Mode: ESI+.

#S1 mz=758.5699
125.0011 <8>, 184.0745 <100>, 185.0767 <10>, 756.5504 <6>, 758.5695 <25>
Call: Lipid: PC 34:2 (C42H80NO8P, [M+H]+). tR 10.7 min.

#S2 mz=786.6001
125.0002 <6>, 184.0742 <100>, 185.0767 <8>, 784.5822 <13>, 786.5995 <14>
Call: PC 36:2, C44H84NO8P, [M+H]+; phosphatidylcholine by its class-specific fragments. tR 10.7 min.
Fragment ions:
- 786.5995: C44H85NO8P+ precursor
- 184.0742: C5H15NO4P+
- 125.0002: C2H6O4P+

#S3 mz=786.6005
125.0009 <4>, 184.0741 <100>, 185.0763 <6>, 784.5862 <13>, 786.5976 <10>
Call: phosphatidylcholine; PC 36:2; C44H84NO8P; [M+H]+. tR 10.8 min.
Fragment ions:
- 786.5976: C44H85NO8P+ precursor
- 184.0741: C5H15NO4P+

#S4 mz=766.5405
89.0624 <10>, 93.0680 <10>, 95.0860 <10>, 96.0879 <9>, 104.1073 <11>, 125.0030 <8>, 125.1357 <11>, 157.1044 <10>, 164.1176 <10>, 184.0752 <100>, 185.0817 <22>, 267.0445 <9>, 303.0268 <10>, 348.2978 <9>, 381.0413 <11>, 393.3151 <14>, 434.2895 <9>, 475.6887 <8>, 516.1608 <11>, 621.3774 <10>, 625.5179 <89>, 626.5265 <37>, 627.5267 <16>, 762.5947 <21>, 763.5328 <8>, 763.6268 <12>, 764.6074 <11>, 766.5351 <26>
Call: Composition C43H77NO8P+; not identified further. Class: Glycerophospholipids. Estimated probability 0.97. tR 11.0 min.
Fragment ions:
- 766.5351: C43H77NO8P+ precursor
- 626.5265: C37H73NO4P+
- 625.5179: C41H69O4+
- 621.3774: C34H56NO7P+•
- 434.2895: C25H40NO5+
- 393.3151: C28H41O+
- 303.0268: C11H12O8P+
- 185.0817: C9H13O4+
- 184.0752: C12H10NO+
- 104.1073: C5H14NO+
- 95.0860: C7H11+

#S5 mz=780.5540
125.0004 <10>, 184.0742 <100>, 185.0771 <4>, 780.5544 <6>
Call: [M+H]+ of PC 36:5, C44H78NO8P (rule-based lipid annotation). Only the total of carbons and double bonds is known. tR 11.1 min.
Fragment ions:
- 780.5544: C44H79NO8P+ precursor
- 184.0742: C5H15NO4P+
- 125.0004: C2H6O4P+

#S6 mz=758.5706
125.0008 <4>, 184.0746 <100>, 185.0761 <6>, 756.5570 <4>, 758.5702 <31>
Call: [M+H]+ of PC 34:2, C42H80NO8P (rule-based lipid annotation). tR 11.2 min.

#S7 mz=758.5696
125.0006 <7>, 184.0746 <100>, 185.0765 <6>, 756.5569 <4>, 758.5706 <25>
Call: PC 34:2, C42H80NO8P, [M+H]+; phosphatidylcholine by its class-specific fragments. tR 11.3 min.
Fragment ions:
- 758.5706: C42H81NO8P+ precursor
- 184.0746: C12H10NO+
- 125.0006: C2H6O4P+

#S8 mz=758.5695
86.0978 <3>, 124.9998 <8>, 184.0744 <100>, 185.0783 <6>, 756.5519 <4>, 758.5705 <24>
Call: Fragments are those of a phosphatidylcholine. Mass fits PC 34:2, C42H80NO8P, as [M+H]+. tR 11.3 min.
Fragment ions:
- 758.5705: C42H81NO8P+ precursor
- 124.9998: C2H6O4P+

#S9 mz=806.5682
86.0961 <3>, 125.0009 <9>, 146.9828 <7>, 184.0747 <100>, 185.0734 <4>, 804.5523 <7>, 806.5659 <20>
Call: Ion C46H81NO8P+, likely [M+H]+ of C46H80NO8P; structure open. Estimated probability 0.90. tR 11.3 min.
Fragment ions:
- 806.5659: C46H81NO8P+ precursor
- 184.0747: C12H10NO+

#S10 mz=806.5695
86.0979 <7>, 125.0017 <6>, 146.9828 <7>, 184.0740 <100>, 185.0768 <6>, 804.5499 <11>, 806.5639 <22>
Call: Ion C46H81NO8P+, likely [M+H]+ of C46H80NO8P; structure open. Estimated probability 0.91. tR 11.4 min.
Fragment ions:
- 806.5639: C46H81NO8P+ precursor
- 184.0740: C5H15NO4P+

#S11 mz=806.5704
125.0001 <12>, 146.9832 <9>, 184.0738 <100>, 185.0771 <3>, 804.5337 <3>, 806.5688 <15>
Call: Ion C46H81NO8P+, likely [M+H]+ of C46H80NO8P; structure open. Class: Glycerophospholipids. Estimated probability 0.92. tR 11.4 min.
Fragment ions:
- 806.5688: C46H81NO8P+ precursor
- 184.0738: C5H15NO4P+
- 146.9832: C4H4O4P+
- 125.0001: C2H6O4P+

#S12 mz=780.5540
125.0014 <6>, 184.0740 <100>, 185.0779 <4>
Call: PC 36:5, C44H78NO8P, [M+H]+; phosphatidylcholine by its class-specific fragments. tR 11.4 min.
Fragment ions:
- 184.0740: C5H15NO4P+

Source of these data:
MS platform: maXis 4G
Sample: run type: blank
Title: Nobel twin study blood plasma
MassIVE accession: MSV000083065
